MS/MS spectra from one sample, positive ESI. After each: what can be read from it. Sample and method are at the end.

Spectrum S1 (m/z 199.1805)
55.0548:2 72.0448:5[C3H6NO+] 74.0970:100[C4H12N+] 76.0696:1 83.0806:2 83.0857:8[C6H11+] 100.0760:29[C5H10NO+ loss of C6H13N] 114.1053:2 117.1020:2 129.0697:7 143.0852:6 157.1005:4 171.1174:4 199.1807:22[C11H23N2O+ precursor]
Best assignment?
Likely formula C11H22N2O ([M+H]+, ion C11H23N2O+). Confidence 0.95. Retention time: 5.7 min.
Chance of each structure for C11H22N2O [M+H]+: 3-cyclohexyl-1,1-diethylurea, CCN(CC)C(=O)NC1CCCCC1 0.20; other 0.80

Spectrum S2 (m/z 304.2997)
58.0658:29[C3H8N+] 80.0500:9[C5H6N+] 87.9145:1 91.0547:76[C7H7+] 148.8759:2 157.1020:2 212.2372:31[C14H30N+ loss of C7H8] 304.2997:100[C21H38N+ precursor]
Identity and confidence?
[M]+ of C21H38N: Benzododecinium, CCCCCCCCCCCC[N+](C)(C)Cc1ccccc1, or an isomer much like it. Class: Benzene and substituted derivatives. Confidence 0.97. Retention time: 5.7 min.
Chance of each structure for C21H38N [M]+: Benzododecinium, CCCCCCCCCCCC[N+](C)(C)Cc1ccccc1 0.97; other 0.03

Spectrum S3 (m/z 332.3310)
58.0658:39[C3H8N+] 83.0804:2 91.0547:100[C7H7+] 219.0416:6 240.2684:43[C16H34N+ loss of C7H8] 332.3309:96[C23H42N+ precursor]
What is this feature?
[M]+ of C23H42N: Benzyl-dimethyl-tetradecylammonium, CCCCCCCCCCCCCC[N+](C)(C)Cc1ccccc1, or an isomer much like it. Confidence 0.96. Retention time: 5.8 min.
Chance of each structure for C23H42N [M]+: Benzyl-dimethyl-tetradecylammonium, CCCCCCCCCCCCCC[N+](C)(C)Cc1ccccc1 0.96; other 0.04

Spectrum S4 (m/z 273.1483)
111.0443:11[C6H7O2+] 141.0700:29[C11H9+] 143.0856:3 155.0853:5[C12H11+] 157.1010:6[C12H13+] 166.0775:5 169.0650:33[C12H9O+] 170.0725:3 171.1171:4 181.1013:37[C14H13+ loss of C3H8O3] 183.0800:6[C13H11O+ loss of C4H10O2] 184.0887:4 185.0961:88[C13H13O+ loss of C4H8O2] 199.1117:36[C14H15O+ loss of C3H6O2] 209.0962:26[C15H13O+ loss of C2H8O2] 213.1271:4 227.0803:3 227.1066:100[C15H15O2+ loss of C2H6O]
What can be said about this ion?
Composition C17H21O3+; not identified further. Confidence 0.99. Retention time: 5.8 min.

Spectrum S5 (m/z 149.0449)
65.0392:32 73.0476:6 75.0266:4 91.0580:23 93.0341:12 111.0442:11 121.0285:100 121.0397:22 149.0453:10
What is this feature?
No annotation. Retention time: 5.8 min.

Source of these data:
Organisms in the study include: Botrytis cinerea, Bacillus subtilis
Instrument: Q Exactive HF
Study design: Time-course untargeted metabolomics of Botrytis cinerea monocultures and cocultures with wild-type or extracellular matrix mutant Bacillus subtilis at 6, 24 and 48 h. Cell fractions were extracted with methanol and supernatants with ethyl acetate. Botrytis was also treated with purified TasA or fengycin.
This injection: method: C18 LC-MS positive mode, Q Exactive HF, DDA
Study: Botrytis-Bacillus - Interaction
MassIVE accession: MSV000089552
